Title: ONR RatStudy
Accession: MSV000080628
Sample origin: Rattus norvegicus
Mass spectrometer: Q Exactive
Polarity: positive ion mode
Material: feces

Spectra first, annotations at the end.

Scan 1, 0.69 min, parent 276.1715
70.0655 / 1084 "C4H8N+", 72.0811 / 933 "C4H10N+", 84.0445 / 864 "C4H6NO+"
84.0809 / 4516 "C5H10N+", 86.0966 / 2202 "C5H12N+", 91.0543 / 1540 "C7H7+"
112.0758 / 935 "C6H10NO+", 120.0808 / 2793 "C8H10N+", 123.0440 / 672 "C7H7O2+"
128.0706 / 2012 "C6H10NO2+", 129.1021 / 1919 "C6H13N2O+", 130.0863 / 731 "C6H12NO2+"
132.1021 / 739 "C6H14NO2+", 175.0868 / 2001 "C10H11N2O+", 203.0810 / 995 "C11H11N2O2+ (C4H11N lost)"
215.1290 / 1219 "C14H17NO+•", 229.0381 / 808, 231.1513 / 1675
235.1694 / 939, 259.1440 / 9999 "C15H19N2O2+ (NH3 lost)", 260.1473 / 1781
276.1702 / 7592 "C15H22N3O2+ precursor"
Scan 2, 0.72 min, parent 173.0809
81.0701 / 3681 "C6H9+ (C2H4O4 lost)", 83.0494 / 427 "C5H7O+ (C3H6O3 lost)", 93.0699 / 605 "C7H9+ (CH4O4 lost)"
109.0649 / 6489 "C7H9O+ (CH2O2 + H2O lost)", 110.0681 / 503, 111.0441 / 2499 "C6H7O2+ (C2H6O2 lost)"
122.0194 / 499, 127.0754 / 2627 "C7H11O2+ (CH2O2 lost)", 130.9664 / 453
137.0598 / 9999 "C8H9O2+ (2 H2O lost)", 138.0631 / 982, 148.9771 / 867
150.0143 / 880, 155.0704 / 1872 "C8H11O3+ (H2O lost)", 156.1386 / 801
173.0809 / 1350 "C8H13O4+ precursor"
Scan 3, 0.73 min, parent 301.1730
70.0655 / 3838 "C4H8N+", 72.0811 / 5244 "C4H10N+", 84.0446 / 1008 "C4H6NO+"
84.0809 / 2313 "C5H10N+", 86.0966 / 9999 "C5H12N+", 101.0598 / 671 "C5H9O2+"
116.0706 / 2622 "C5H10NO2+", 129.1020 / 1272 "C6H13N2O+", 130.0861 / 833 "C6H12NO2+"
138.0915 / 798 "C8H12NO+", 156.1014 / 732 "C8H14NO2+", 159.1127 / 1014 "C7H15N2O2+"
166.0862 / 1409 "C9H12NO2+", 183.1488 / 675 "C10H19N2O+", 184.0969 / 5112 "C9H14NO3+"
185.1649 / 6210 "C10H21N2O+", 187.1077 / 1083 "C8H15N2O3+", 203.1396 / 910 "C9H19N2O3+ (C5H6O2 lost)"
212.0588 / 824, 213.1600 / 2121 "C11H21N2O2+ (C3H4O3 lost)", 238.1055 / 757
301.1761 / 2593 "C14H25N2O5+ precursor"
Scan 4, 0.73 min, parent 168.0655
69.0702 / 9809 "C5H9+ (C3HNO3 lost)", 70.0655 / 1167 "C4H8N+ (C4H2O3 lost)", 70.0736 / 574
84.9599 / 3637, 93.0700 / 451 "C7H9+ (CHNO3 lost)", 95.0492 / 793 "C6H7O+ (C2H3NO2 lost)"
97.0649 / 702 "C6H9O+ (C2HNO2 lost)", 102.9703 / 767, 105.9630 / 671
112.0757 / 1847 "C6H10NO+ (C2O2 lost)", 123.0441 / 3715 "C7H7O2+ (CH3NO lost)", 139.0755 / 412
140.0345 / 649 "C6H6NO3+ (C2H4 lost)", 140.0706 / 9999 "C7H10NO2+ (CO lost)", 141.0551 / 431 "C7H9O3+ (HCN lost)"
141.0741 / 856, 168.0655 / 2387 "C8H10NO3+ precursor"
Scan 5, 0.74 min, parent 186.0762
55.9349 / 631, 69.0702 / 3725 "C5H9+", 72.0811 / 601 "C4H10N+"
84.9599 / 870, 86.0966 / 1808 "C5H12N+ (C3O4 lost)", 93.0700 / 720 "C7H9+ (CH3NO4 lost)"
95.0492 / 521 "C6H7O+ (C2H5NO3 lost)", 97.0649 / 587 "C6H9O+ (C2H3NO3 lost)", 111.0805 / 632 "C7H11O+ (CHNO3 lost)"
112.0758 / 821 "C6H10NO+ (C2H2O3 lost)", 125.1073 / 901, 126.0914 / 4282
128.1069 / 1260, 139.0754 / 1629, 140.0706 / 9193 "C7H10NO2+ (CH2O2 lost)"
141.0550 / 557 "C7H9O3+ (CH3NO lost)", 141.0743 / 843, 145.1336 / 1421
163.9404 / 890, 168.0656 / 9999 "C8H10NO3+ (H2O lost)", 169.0689 / 956
181.9508 / 549

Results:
1 (276.1715): Tentative composition C15H22N3O2+.
2 (173.0809): The ion is C8H13O4+.
3 (301.1730): The ion is C14H25N2O5+.
4 (168.0655): Tentative composition C8H10NO3+. Possibly an in-source product of 5.
5 (186.0762): Ion C8H12NO4+, likely [M+H]+ of C8H11NO4; structure open.
